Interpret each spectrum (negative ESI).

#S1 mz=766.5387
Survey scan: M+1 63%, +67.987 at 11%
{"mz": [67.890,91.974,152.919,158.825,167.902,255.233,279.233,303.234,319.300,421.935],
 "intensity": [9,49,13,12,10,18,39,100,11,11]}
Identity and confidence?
Ion C43H77NO8P-, likely [M-H]- of C43H78NO8P; structure open. RT 518 s. Energy setting: 27.5.
Peak assignments: 319.300 C22H39O-; 303.234 C20H31O2-; 279.233 C18H31O2-; 255.233 C16H31O2-

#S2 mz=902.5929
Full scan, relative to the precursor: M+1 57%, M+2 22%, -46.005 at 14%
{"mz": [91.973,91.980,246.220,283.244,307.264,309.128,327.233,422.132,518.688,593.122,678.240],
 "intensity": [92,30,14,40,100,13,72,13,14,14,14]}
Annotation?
Composition C51H85NO10P-; not identified further. RT 532 s. Energy setting: 27.5.
Peak assignments: 307.264 C20H35O2-; 283.244 C21H31-

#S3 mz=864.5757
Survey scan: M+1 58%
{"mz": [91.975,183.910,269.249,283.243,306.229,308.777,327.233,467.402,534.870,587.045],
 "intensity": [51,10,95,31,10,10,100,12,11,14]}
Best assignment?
Best ion formula, uncertain: C48H83NO10P-. RT 541 s. Energy setting: 27.5.
Peak assignments: 306.229 C15H32NO5-; 283.243 C21H31-; 269.249 C17H33O2-

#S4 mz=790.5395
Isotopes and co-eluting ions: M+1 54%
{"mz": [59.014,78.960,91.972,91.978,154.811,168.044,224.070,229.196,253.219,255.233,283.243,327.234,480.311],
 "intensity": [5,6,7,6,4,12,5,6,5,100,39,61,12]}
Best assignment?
Ion C45H77NO8P-, likely [M-H]- of C45H78NO8P; structure open. Class: Glycerophospholipids. RT 521 s. Energy setting: 27.5.
Chance of each structure for C45H78NO8P [M-H]-: PE-NMe2(16:0/22:6(4Z,7Z,10Z,13Z,16Z,19Z)), CCC=CCC=CCC=CCC=CCC=CCC=CCCC(=O)OC(COC(=O)CCCCCCCCCCCCCCC)COP(=O)(O)OCCN(C)C, p=0.22; PE-NMe2(22:6(4Z,7Z,10Z,13Z,16Z,19Z)/16:0), CCC=CCC=CCC=CCC=CCC=CCC=CCCC(=O)OCC(COP(=O)(O)OCCN(C)C)OC(=O)CCCCCCCCCCCCCCC, p=0.17; other, p=0.61
Peak assignments: 283.243 C21H31-; 255.233 C16H31O2-; 253.219 C16H29O2-; 229.196 C17H25-; 224.070 C7H15NO5P-; 168.044 C4H11NO4P-; 78.960 O3P-; 59.014 C2H3O2-

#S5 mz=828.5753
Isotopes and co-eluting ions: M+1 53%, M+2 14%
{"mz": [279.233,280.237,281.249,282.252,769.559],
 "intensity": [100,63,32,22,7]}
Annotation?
Ion C45H83NO10P-, likely [M+HCOO]- of C44H82NO8P; structure open. RT 547 s. Energy setting: 27.5.
Peak assignments: 281.249 C18H33O2-; 279.233 C18H31O2-

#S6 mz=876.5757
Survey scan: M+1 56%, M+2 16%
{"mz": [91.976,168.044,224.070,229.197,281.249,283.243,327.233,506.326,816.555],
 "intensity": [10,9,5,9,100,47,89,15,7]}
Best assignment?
phosphatidylcholine; PC 18:1_22:6; C48H82NO8P; [M+HCOO]-. RT 511 s. Energy setting: 27.5.
Peak assignments: 816.555 C47H79NO8P- (loss of C2H4O2); 283.243 C21H31-; 281.249 C18H33O2-; 229.197 C17H25-; 224.070 C7H15NO5P-; 168.044 C4H11NO4P-

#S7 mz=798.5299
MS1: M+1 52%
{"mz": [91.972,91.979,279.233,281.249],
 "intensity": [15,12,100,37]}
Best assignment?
[M+CH3COO]- of PE 36:4, C41H74NO8P. Another ion of the same compound would help confirm this. RT 550 s. Energy setting: 27.5.
Peak assignments: 281.249 C18H33O2-; 279.233 C18H31O2-

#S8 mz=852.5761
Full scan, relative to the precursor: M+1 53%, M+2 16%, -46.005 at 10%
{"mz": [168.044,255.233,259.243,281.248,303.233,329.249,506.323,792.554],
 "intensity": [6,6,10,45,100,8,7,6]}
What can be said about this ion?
Level 3: PC 18:1_20:4 | C46H82NO8P | [M+HCOO]-. RT 544 s. Energy setting: 27.5.
Peak assignments: 792.554 C45H79NO8P- (loss of C2H4O2); 329.249 C22H33O2-; 303.233 C20H31O2-; 281.248 C18H33O2-; 259.243 C19H31-; 255.233 C16H31O2-; 168.044 C4H11NO4P-

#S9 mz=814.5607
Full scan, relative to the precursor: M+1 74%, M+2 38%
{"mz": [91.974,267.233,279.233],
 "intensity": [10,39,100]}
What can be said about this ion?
phosphatidylcholine; PC 17:1_18:2; C43H80NO8P; [M+HCOO]-. Double-bond positions are not determined. RT 503 s. Energy setting: 27.5.
Peak assignments: 279.233 C18H31O2-; 267.233 C17H31O2-

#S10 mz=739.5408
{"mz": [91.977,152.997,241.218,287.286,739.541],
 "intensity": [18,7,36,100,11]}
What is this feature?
No confident match or formula. RT 535 s. Energy setting: 27.5.

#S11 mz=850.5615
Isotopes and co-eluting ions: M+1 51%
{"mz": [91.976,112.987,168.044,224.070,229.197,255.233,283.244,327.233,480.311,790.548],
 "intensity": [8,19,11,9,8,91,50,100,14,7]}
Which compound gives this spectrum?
Fragments are those of a phosphatidylcholine. Mass fits PC 16:0_22:6, C46H80NO8P, as [M+HCOO]-. RT 521 s. Energy setting: 27.5.
Peak assignments: 283.244 C21H31-; 255.233 C16H31O2-; 229.197 C17H25-; 224.070 C7H15NO5P-; 168.044 C4H11NO4P-

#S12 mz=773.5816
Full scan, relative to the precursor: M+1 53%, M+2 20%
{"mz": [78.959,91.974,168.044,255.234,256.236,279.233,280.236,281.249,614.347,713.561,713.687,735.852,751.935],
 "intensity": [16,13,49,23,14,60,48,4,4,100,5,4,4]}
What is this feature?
sphingomyelin; SM 36:2;O2; C41H81N2O6P; [M+HCOO]-. Sum composition; the individual chains are not resolved. RT 531 s. Energy setting: 27.5.
Peak assignments: 713.561 C40H78N2O6P- (loss of C2H4O2); 281.249 C18H33O2-; 279.233 C18H31O2-; 255.234 C16H31O2-; 168.044 C4H11NO4P-; 78.959 O3P-

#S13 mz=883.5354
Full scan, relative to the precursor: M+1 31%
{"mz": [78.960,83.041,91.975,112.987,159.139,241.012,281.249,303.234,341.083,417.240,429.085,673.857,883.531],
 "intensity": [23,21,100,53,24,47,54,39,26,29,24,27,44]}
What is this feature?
Level 3: PI 18:1_20:4 | C47H81O13P | [M-H]-. Chain lengths come from the fragments; sn-positions and double-bond positions are open. RT 503 s. Energy setting: 27.5.
Peak assignments: 883.531 C47H80O13P- precursor; 417.240 C21H38O6P-; 341.083 C22H13O4-; 303.234 C20H31O2-; 281.249 C18H33O2-; 241.012 C6H10O8P-; 159.139 C9H19O2-; 78.960 O3P-

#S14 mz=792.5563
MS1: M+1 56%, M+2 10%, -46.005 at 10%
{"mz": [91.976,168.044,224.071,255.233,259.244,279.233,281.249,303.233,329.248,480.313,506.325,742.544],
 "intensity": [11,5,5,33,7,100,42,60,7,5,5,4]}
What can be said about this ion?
Composition C45H79NO8P-; not identified further. Class: Glycerophospholipids. RT 544 s. Energy setting: 27.5.
Peak assignments: 742.544 C41H77NO8P- (loss of C4H2); 506.325 C25H49NO7P-; 480.313 C23H47NO7P-; 329.248 C22H33O2-; 303.233 C20H31O2-; 281.249 C18H33O2-; 279.233 C18H31O2-; 259.244 C19H31-; 255.233 C16H31O2-; 224.071 C7H15NO5P-; 168.044 C4H11NO4P-

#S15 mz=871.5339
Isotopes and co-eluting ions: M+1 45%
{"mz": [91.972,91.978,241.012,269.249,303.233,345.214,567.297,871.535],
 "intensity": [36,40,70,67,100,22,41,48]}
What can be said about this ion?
Fragments are those of a phosphatidylinositol. Mass fits PI 17:0_20:4, C46H81O13P, as [M-H]-. Chain lengths come from the fragments; sn-positions and double-bond positions are open. RT 518 s. Energy setting: 27.5.
Peak assignments: 871.535 C46H80O13P- precursor; 567.297 C26H48O11P-; 303.233 C20H31O2-; 269.249 C17H33O2-; 241.012 C6H10O8P-

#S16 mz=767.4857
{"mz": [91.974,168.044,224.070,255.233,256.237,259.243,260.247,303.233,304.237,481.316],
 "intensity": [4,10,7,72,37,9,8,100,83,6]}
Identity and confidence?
Ion C42H72O10P-, likely [M-H]- of C42H73O10P; structure open. Class: Glycerophospholipids. RT 538 s. Energy setting: 27.5.
Peak assignments: 481.316 C27H45O7-; 303.233 C20H31O2-; 259.243 C19H31-; 255.233 C16H31O2-; 168.044 C8H8O4-•

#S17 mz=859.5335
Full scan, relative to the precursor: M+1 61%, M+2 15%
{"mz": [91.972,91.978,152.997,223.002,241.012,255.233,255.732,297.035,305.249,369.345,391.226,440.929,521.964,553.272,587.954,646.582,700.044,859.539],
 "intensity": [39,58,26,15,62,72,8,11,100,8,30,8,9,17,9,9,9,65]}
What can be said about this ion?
[M-H]- of PI 16:0_20:3, C45H81O13P (rule-based lipid annotation). Double-bond positions are not determined. RT 511 s. Energy setting: 27.5.
Peak assignments: 859.539 C45H80O13P- precursor; 391.226 C19H36O6P-; 305.249 C20H33O2-; 255.233 C16H31O2-; 241.012 C6H10O8P-; 223.002 C6H8O7P-; 152.997 C3H6O5P-

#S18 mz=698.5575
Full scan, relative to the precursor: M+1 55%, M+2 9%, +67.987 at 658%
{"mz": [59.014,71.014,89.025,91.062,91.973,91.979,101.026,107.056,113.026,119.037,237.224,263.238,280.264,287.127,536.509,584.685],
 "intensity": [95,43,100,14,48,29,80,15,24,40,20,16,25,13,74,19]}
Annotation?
[M-H]- of HexCer 34:1;O2, C40H77NO8. RT 541 s. Energy setting: 27.5.
Peak assignments: 536.509 C34H66NO3- (loss of C6H10O5); 280.264 C18H34NO-; 263.238 C18H31O-; 237.224 C16H29O-; 119.037 C4H7O4-; 101.026 C4H5O3-; 89.025 C3H5O3-; 71.014 C3H3O2-; 59.014 C2H3O2-

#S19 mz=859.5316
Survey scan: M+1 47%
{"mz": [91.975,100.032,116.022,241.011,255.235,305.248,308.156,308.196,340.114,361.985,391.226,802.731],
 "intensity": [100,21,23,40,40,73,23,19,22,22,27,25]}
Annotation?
PI 16:0_20:3, C45H81O13P, [M-H]-; phosphatidylinositol by its class-specific fragments. Chain lengths come from the fragments; sn-positions and double-bond positions are open. RT 550 s. Energy setting: 27.5.
Peak assignments: 391.226 C19H36O6P-; 340.114 C23H16O3-•; 308.156 C17H25O3P-•; 305.248 C20H33O2-; 255.235 C16H31O2-; 241.011 C6H10O8P-

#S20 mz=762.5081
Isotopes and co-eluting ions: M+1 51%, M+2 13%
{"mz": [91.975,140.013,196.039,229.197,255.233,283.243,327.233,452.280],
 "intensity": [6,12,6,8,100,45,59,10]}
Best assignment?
PE 16:0_22:6, C43H74NO8P, [M-H]-; phosphatidylethanolamine by its class-specific fragments. Chain lengths come from the fragments; sn-positions and double-bond positions are open. RT 531 s. Energy setting: 27.5.
Peak assignments: 283.243 C21H31-; 255.233 C16H31O2-; 229.197 C17H25-; 196.039 C5H11NO5P-; 140.013 C2H7NO4P-

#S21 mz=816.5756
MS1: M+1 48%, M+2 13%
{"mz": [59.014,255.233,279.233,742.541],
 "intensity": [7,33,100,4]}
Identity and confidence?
phosphatidylcholine; PC 16:0_18:2; C42H80NO8P; [M+CH3COO]-. RT 540 s. Energy setting: 27.5.
Peak assignments: 742.541 C41H77NO8P- (loss of C3H6O2); 279.233 C18H31O2-; 255.233 C16H31O2-; 59.014 C2H3O2-

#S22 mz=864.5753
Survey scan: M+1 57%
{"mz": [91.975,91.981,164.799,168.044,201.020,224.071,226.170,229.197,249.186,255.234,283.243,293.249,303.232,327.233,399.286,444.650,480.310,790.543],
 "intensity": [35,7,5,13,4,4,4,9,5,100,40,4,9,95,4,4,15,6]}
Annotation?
phosphatidylcholine; PC 16:0_22:6; C46H80NO8P; [M+CH3COO]-. Chain lengths come from the fragments; sn-positions and double-bond positions are open. RT 506 s. Energy setting: 27.5.
Peak assignments: 790.543 C45H77NO8P- (loss of C3H6O2); 480.310 C23H47NO7P-; 303.232 C20H31O2-; 293.249 C19H33O2-; 283.243 C21H31-; 255.234 C16H31O2-; 249.186 C16H25O2-; 229.197 C17H25-; 168.044 C4H11NO4P-

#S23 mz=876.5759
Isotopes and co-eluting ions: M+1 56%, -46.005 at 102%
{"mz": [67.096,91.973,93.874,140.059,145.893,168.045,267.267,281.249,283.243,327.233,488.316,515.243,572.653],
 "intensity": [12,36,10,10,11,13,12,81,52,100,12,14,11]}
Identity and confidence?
Composition C49H83NO10P-; not identified further. RT 534 s. Energy setting: 27.5.
Peak assignments: 515.243 C25H40O9P-; 488.316 C25H47NO6P-; 283.243 C21H31-; 281.249 C18H33O2-; 168.045 C4H11NO4P-

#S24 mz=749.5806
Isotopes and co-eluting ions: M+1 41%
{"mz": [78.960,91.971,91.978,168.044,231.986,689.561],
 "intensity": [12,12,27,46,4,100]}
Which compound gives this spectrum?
Fragments are those of a sphingomyelin. Mass fits SM 34:0;O2, C39H81N2O6P, as [M+HCOO]-. Only the total of carbons and double bonds is known. RT 548 s. Energy setting: 27.5.
Peak assignments: 689.561 C38H78N2O6P- (loss of C2H4O2); 168.044 C4H11NO4P-; 78.960 O3P-

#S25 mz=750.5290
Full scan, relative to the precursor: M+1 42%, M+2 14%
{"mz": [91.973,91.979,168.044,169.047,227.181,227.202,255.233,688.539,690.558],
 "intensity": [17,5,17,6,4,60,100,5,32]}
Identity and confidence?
Ion C39H77NO10P-, likely [M+HCOO]- of C38H76NO8P; structure open. RT 515 s. Energy setting: 27.5.
Peak assignments: 255.233 C16H31O2-; 227.202 C14H27O2-; 227.181 C17H23-; 168.044 C4H11NO4P-

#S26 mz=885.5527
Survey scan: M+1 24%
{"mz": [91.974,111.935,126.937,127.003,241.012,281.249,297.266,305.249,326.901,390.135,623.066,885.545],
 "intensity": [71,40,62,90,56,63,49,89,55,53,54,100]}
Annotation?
Fragments are those of a phosphatidylinositol. Mass fits PI 18:1_20:3, C47H83O13P, as [M-H]-. RT 551 s. Energy setting: 27.5.
Peak assignments: 885.545 C47H82O13P- precursor; 390.135 C20H22O8-•; 305.249 C20H33O2-; 281.249 C18H33O2-; 241.012 C6H10O8P-

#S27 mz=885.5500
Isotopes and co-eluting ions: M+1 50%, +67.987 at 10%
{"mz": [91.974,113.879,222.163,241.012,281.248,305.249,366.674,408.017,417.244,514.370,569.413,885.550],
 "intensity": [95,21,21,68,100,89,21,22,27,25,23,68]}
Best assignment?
Level 3: PI 18:1_20:3 | C47H83O13P | [M-H]-. RT 522 s. Energy setting: 27.5.
Peak assignments: 885.550 C47H82O13P- precursor; 569.413 C36H58O3P-; 514.370 C32H50O5-•; 305.249 C20H33O2-; 281.248 C18H33O2-; 241.012 C6H10O8P-; 222.163 C14H22O2-•

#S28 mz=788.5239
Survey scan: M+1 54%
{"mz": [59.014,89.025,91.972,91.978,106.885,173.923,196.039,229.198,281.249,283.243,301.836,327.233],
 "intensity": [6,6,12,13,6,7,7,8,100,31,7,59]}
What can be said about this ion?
phosphatidylethanolamine; PE 18:1_22:6; C45H76NO8P; [M-H]-. RT 540 s. Energy setting: 27.5.
Peak assignments: 283.243 C21H31-; 281.249 C18H33O2-; 229.198 C17H25-; 196.039 C5H11NO5P-; 89.025 C3H5O3-; 59.014 C2H3O2-

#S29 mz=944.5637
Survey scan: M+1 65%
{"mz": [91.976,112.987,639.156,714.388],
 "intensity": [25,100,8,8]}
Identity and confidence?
Composition C50H84NNaO12P-; not identified further. Another ion of the same compound would help confirm this. RT 512 s. Energy setting: 27.5.
Peak assignments: 112.987 C2H2NaO4-

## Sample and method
Organism or sample type: Mus musculus
Instrument: Thermo Q Exactive Orbitrap
Study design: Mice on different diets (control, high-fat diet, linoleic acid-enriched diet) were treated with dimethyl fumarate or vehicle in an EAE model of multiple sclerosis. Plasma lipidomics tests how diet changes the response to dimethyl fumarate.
Treatment: dimethyl fumarate
Material: blood plasma
Medium: control diet
Sample: diet: ctrl
Project: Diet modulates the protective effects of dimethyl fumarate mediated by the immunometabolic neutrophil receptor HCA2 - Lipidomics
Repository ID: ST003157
